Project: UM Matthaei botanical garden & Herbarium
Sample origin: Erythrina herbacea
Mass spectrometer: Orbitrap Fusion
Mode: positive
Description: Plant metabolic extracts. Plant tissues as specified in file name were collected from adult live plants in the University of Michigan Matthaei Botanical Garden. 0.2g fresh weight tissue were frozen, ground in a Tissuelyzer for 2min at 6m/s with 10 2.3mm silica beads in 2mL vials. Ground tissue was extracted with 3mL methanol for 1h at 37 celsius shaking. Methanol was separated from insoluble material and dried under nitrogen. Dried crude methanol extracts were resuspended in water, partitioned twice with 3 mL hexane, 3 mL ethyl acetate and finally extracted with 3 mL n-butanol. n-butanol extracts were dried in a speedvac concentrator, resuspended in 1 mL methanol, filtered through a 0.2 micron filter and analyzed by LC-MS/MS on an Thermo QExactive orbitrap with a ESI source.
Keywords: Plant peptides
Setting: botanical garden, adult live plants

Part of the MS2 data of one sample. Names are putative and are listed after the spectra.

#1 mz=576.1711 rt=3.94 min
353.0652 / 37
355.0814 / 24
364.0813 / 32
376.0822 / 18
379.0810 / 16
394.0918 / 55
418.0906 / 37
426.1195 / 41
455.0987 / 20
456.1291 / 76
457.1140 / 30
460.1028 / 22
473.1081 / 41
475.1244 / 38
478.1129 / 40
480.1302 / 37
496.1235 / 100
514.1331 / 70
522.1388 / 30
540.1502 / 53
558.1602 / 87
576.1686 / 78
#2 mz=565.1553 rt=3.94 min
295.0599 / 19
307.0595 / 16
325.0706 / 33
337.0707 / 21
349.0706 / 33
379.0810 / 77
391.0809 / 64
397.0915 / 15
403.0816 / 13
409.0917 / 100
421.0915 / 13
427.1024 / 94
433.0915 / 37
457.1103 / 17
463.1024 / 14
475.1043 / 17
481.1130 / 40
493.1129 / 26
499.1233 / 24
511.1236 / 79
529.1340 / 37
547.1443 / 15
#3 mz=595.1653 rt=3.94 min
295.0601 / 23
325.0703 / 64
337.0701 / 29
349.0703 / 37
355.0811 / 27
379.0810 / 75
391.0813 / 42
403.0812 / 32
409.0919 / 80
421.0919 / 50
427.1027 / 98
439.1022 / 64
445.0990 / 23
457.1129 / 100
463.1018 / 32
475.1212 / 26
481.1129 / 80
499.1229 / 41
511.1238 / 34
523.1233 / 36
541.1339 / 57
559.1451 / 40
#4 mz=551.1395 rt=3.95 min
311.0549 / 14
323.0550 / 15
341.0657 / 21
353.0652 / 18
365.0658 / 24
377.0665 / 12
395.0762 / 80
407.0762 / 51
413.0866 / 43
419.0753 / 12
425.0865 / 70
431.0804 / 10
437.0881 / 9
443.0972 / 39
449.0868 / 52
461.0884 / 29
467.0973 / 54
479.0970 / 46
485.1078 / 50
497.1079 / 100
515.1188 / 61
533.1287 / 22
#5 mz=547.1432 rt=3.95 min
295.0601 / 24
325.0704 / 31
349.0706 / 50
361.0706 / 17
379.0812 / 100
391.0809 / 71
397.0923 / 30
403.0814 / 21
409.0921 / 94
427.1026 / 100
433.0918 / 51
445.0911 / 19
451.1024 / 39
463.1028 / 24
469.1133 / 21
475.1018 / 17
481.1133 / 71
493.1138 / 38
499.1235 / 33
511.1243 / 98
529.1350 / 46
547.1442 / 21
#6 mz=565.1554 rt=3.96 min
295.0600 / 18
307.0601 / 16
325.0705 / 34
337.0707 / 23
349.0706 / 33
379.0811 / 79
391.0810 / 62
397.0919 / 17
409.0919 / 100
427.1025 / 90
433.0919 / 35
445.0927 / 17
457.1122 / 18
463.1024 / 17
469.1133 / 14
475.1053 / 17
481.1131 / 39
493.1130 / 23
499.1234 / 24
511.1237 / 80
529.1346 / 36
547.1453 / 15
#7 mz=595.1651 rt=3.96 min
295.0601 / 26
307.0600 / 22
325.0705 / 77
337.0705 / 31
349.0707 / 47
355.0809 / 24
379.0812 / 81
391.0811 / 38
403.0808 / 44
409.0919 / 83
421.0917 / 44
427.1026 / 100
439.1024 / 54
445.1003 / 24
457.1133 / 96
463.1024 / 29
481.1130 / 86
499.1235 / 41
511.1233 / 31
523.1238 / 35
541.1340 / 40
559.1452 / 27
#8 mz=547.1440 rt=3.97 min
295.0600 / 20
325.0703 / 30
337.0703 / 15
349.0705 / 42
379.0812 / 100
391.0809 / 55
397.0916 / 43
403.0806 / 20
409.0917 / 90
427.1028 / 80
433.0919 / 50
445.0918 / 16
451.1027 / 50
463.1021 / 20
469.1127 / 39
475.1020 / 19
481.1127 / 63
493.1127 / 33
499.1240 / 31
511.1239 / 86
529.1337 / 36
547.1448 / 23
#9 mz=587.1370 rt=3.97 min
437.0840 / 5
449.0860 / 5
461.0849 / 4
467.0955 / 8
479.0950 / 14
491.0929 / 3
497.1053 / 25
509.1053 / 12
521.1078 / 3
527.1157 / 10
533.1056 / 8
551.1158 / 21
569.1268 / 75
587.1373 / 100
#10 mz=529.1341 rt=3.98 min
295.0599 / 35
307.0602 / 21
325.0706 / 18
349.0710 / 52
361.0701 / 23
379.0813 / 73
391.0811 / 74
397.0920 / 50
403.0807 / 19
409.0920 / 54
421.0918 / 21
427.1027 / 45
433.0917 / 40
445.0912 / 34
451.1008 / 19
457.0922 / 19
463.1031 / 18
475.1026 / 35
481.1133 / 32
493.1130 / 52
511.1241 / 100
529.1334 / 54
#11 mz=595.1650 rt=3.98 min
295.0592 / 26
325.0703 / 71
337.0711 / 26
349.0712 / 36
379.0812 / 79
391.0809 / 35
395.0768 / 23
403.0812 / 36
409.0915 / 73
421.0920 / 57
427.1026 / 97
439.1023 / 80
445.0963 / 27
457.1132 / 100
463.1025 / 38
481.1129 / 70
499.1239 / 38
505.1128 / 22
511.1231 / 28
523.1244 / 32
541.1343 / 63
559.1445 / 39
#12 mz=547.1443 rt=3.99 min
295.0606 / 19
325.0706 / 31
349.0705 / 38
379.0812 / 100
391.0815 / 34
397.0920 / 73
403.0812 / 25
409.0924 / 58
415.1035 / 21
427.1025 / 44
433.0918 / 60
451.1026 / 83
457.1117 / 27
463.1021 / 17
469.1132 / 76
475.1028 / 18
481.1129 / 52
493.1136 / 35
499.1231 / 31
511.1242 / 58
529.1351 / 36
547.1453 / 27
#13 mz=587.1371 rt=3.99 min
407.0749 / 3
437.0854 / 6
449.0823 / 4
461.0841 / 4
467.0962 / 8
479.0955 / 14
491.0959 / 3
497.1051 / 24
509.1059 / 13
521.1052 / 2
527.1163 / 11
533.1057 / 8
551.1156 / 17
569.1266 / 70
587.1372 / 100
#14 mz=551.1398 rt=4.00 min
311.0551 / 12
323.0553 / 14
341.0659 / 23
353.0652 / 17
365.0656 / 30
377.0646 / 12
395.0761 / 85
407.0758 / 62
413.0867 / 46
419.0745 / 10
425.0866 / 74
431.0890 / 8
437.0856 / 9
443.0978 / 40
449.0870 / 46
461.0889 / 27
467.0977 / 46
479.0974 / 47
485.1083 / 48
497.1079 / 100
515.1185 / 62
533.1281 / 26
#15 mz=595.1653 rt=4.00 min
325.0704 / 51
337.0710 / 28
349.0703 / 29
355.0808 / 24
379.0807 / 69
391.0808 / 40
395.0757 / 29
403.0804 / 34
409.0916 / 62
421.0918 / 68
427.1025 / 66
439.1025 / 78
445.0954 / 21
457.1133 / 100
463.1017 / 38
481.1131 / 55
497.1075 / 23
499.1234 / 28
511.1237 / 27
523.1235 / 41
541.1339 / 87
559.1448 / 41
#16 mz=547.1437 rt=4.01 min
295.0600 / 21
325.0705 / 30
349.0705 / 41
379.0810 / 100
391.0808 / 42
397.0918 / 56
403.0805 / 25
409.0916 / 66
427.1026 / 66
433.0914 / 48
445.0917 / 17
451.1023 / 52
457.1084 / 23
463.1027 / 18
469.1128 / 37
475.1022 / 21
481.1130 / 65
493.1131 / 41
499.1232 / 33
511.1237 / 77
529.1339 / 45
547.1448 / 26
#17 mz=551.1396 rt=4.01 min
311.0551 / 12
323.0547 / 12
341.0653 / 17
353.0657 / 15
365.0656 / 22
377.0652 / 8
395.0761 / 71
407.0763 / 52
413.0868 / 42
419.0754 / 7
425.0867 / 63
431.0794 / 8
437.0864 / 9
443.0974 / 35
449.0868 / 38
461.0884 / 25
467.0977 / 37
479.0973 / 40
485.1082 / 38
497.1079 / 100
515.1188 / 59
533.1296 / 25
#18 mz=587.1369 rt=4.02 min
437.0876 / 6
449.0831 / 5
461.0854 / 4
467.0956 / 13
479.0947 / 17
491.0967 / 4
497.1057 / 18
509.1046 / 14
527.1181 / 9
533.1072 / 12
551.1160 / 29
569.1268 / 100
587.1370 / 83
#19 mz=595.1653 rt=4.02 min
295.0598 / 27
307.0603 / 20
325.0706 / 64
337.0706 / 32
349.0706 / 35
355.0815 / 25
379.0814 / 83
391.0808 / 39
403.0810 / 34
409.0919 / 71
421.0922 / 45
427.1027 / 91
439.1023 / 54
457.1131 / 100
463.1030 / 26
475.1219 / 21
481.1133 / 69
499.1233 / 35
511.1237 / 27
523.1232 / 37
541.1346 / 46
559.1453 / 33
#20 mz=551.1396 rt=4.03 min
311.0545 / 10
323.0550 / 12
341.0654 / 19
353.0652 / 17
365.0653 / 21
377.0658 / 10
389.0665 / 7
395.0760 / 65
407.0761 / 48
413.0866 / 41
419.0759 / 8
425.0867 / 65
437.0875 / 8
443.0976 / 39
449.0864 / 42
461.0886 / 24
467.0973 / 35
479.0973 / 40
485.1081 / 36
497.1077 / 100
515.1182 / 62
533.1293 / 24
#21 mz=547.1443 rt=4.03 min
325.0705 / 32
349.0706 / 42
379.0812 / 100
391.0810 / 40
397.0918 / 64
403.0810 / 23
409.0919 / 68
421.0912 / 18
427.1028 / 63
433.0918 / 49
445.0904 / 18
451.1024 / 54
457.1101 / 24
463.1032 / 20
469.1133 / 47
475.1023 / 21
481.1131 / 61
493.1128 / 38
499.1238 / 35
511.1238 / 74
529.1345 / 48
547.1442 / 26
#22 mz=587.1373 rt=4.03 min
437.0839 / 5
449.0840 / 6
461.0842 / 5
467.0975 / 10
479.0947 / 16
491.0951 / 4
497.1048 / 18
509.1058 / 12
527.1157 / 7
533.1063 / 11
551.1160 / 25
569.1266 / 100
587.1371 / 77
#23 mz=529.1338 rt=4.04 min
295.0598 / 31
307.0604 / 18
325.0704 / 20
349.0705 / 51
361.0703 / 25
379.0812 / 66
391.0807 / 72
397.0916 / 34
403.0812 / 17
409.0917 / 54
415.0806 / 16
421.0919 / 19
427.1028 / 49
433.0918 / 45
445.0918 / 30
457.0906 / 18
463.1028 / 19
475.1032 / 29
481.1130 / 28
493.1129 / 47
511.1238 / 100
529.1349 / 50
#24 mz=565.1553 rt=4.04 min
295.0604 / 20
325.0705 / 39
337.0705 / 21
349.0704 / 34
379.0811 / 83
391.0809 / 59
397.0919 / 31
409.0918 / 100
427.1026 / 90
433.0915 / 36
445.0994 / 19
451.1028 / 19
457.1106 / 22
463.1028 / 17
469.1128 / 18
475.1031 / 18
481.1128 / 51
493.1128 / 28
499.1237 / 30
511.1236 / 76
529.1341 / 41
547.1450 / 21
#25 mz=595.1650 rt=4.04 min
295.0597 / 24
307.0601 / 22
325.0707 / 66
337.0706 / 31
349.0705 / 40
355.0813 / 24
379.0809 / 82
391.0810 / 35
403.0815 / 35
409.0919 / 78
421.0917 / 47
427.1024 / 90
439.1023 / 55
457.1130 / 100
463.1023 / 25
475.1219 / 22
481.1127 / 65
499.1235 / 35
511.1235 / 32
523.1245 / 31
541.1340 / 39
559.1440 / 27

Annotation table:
1 (576.1711): Tentative composition C27H30NO13+.
2 (565.1553): Isoschaftoside, C26H28O14, [M+H]+, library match (level 2). SMILES O=c1cc(-c2ccc(O)cc2)oc2c(C3OC(CO)C(O)C(O)C3O)c(O)c(C3OCC(O)C(O)C3O)c(O)c12 The spectrum does not separate it from Schaftoside (O=c1cc(-c2ccc(O)cc2)oc2c(C3OCC(O)C(O)C3O)c(O)c(C3OC(CO)C(O)C(O)C3O)c(O)c12).
3 (595.1653): C27H30O15, seen as [M+H]+. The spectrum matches Vicenin 2, O=c1cc(-c2ccc(O)cc2)oc2c(C3OC(CO)C(O)C(O)C3O)c(O)c(C3OC(CO)C(O)C(O)C3O)c(O)c12 (MSI level 2). Belongs to Flavonoids.
4 (551.1395): Ion C25H27O14+, likely [M+H]+ of C25H26O14; structure open. Class: Flavonoids.
Chance of each structure for C25H26O14 [M+H]+: 20% 6,8-Di-C-arabionopyranosylluteolin, O=c1cc(-c2ccc(O)c(O)c2)oc2c(C3OCC(O)C(O)C3O)c(O)c(C3OCC(O)C(O)C3O)c(O)c12 | 80% not listed
5 (547.1432): Composition C26H27O13+; not identified further. Class: Flavonoids.
6 (565.1554): Neutral formula C26H28O14 ([M+H]+); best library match Isoschaftoside, SMILES O=c1cc(-c2ccc(O)cc2)oc2c(C3OC(CO)C(O)C(O)C3O)c(O)c(C3OCC(O)C(O)C3O)c(O)c12. The isomer Schaftoside (O=c1cc(-c2ccc(O)cc2)oc2c(C3OCC(O)C(O)C3O)c(O)c(C3OC(CO)C(O)C(O)C3O)c(O)c12) fits about as well.
7 (595.1651): Assigned ions: 481.1130 C25H21O10+, 457.1133 C23H21O10+, 427.1026 C22H19O9+. [M+H]+ of Vicenin 2 (C27H30O15); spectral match. O=c1cc(-c2ccc(O)cc2)oc2c(C3OC(CO)C(O)C(O)C3O)c(O)c(C3OC(CO)C(O)C(O)C3O)c(O)c12
8 (547.1440): Composition C26H27O13+; not identified further. Class: Flavonoids.
9 (587.1370): C26H28O14, [M+Na]+: Schaftoside or an isomer (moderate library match). O=c1cc(-c2ccc(O)cc2)oc2c(C3OCC(O)C(O)C3O)c(O)c(C3OC(CO)C(O)C(O)C3O)c(O)c12 The spectrum does not separate it from Isoschaftoside (O=c1cc(-c2ccc(O)cc2)oc2c(C3OC(CO)C(O)C(O)C3O)c(O)c(C3OCC(O)C(O)C3O)c(O)c12).
10 (529.1341): Composition C26H25O12+; not identified further. Class: Flavonoids.
11 (595.1650): [M+H]+ of Vicenin 2 (C27H30O15); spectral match. O=c1cc(-c2ccc(O)cc2)oc2c(C3OC(CO)C(O)C(O)C3O)c(O)c(C3OC(CO)C(O)C(O)C3O)c(O)c12. Compound class: Phenylpropanoids and polyketides > Flavonoids.
12 (547.1443): Assigned ions: 469.1132 C24H21O10+, 451.1026 C24H19O9+, 433.0918 C24H17O8+, 409.0924 C22H17O8+, 397.0920 C21H17O8+, 379.0812 C21H15O7+. Composition C26H27O13+; not identified further. Class: Flavonoids.
13 (587.1371): The precursor loses H2O (water) to 569.1266. Formula C26H28O14, ion [M+Na]+. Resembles Schaftoside (O=c1cc(-c2ccc(O)cc2)oc2c(C3OCC(O)C(O)C3O)c(O)c(C3OC(CO)C(O)C(O)C3O)c(O)c12) but not peak for peak; possibly an isomer. The spectrum does not separate it from Isoschaftoside (O=c1cc(-c2ccc(O)cc2)oc2c(C3OC(CO)C(O)C(O)C3O)c(O)c(C3OCC(O)C(O)C3O)c(O)c12). Compound class: Phenylpropanoids and polyketides / Flavonoids.
14 (551.1398): Ion C25H27O14+, likely [M+H]+ of C25H26O14; structure open. Class: Flavonoids.
Chance of each structure for C25H26O14 [M+H]+: 20% 6,8-Di-C-arabionopyranosylluteolin, O=c1cc(-c2ccc(O)c(O)c2)oc2c(C3OCC(O)C(O)C3O)c(O)c(C3OCC(O)C(O)C3O)c(O)c12 | 80% not listed
15 (595.1653): C27H30O15, [M+H]+: Vicenin 2 or an isomer (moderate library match). c1cc(-c2cc(=O)c3c(O)c(C4OC(CO)C(O)C(O)C4O)c(O)c(C4OC(CO)C(O)C(O)C4O)c3o2)ccc1O. (Phenylpropanoids and polyketides > Flavonoids)
16 (547.1437): Composition C26H27O13+; not identified further. Class: Flavonoids.
17 (551.1396): Main product ions: 515.1188 C25H23O12+, 497.1079 C25H21O11+, 425.0867 C22H17O9+. Ion C25H27O14+, likely [M+H]+ of C25H26O14; structure open. Class: Flavonoids.
Chance of each structure for C25H26O14 [M+H]+: 20% 6,8-Di-C-arabionopyranosylluteolin, O=c1cc(-c2ccc(O)c(O)c2)oc2c(C3OCC(O)C(O)C3O)c(O)c(C3OCC(O)C(O)C3O)c(O)c12 | 80% not listed
18 (587.1369): [M+Na]+ of C26H28O14. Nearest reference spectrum Schaftoside, O=c1cc(-c2ccc(O)cc2)oc2c(C3OCC(O)C(O)C3O)c(O)c(C3OC(CO)C(O)C(O)C3O)c(O)c12; the fit is partial, so an isomer is as likely. Ambiguous: Isoschaftoside (O=c1cc(-c2ccc(O)cc2)oc2c(C3OC(CO)C(O)C(O)C3O)c(O)c(C3OCC(O)C(O)C3O)c(O)c12) fits too.
19 (595.1653): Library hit: Vicenin 2; C27H30O15; [M+H]+; c1(-c2ccc(O)cc2)cc(=O)c2c(O)c(C3OC(CO)C(O)C(O)C3O)c(O)c(C3OC(CO)C(O)C(O)C3O)c2o1. Compound class: Phenylpropanoids and polyketides > Flavonoids.
20 (551.1396): Ion C25H27O14+, likely [M+H]+ of C25H26O14; structure open. Class: Flavonoids.
Chance of each structure for C25H26O14 [M+H]+: 20% 6,8-Di-C-arabionopyranosylluteolin, O=c1cc(-c2ccc(O)c(O)c2)oc2c(C3OCC(O)C(O)C3O)c(O)c(C3OCC(O)C(O)C3O)c(O)c12 | 80% not listed
21 (547.1443): Peaks explained: 511.1238 C26H23O11+, 409.0919 C22H17O8+, 397.0918 C21H17O8+, 379.0812 C21H15O7+. Composition C26H27O13+; not identified further.
22 (587.1373): C26H28O14, [M+Na]+: Schaftoside or an isomer (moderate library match). O=c1cc(-c2ccc(O)cc2)oc2c(C3OCC(O)C(O)C3O)c(O)c(C3OC(CO)C(O)C(O)C3O)c(O)c12 Alternative with the same formula: Isoschaftoside (O=c1cc(-c2ccc(O)cc2)oc2c(C3OC(CO)C(O)C(O)C3O)c(O)c(C3OCC(O)C(O)C3O)c(O)c12).
23 (529.1338): Composition C26H25O12+; not identified further. Class: Flavonoids.
24 (565.1553): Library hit: Isoschaftoside; C26H28O14; [M+H]+; C1(O)C(O)C(CO)OC(c2c(O)c(C3OCC(O)C(O)C3O)c(O)c3c(=O)cc(-c4ccc(O)cc4)oc23)C1O.
25 (595.1650): [M+H]+, C27H30O15, c1(=O)cc(-c2ccc(O)cc2)oc2c(C3OC(CO)C(O)C(O)C3O)c(O)c(C3OC(CO)C(O)C(O)C3O)c(O)c12, Vicenin 2 [level 2]
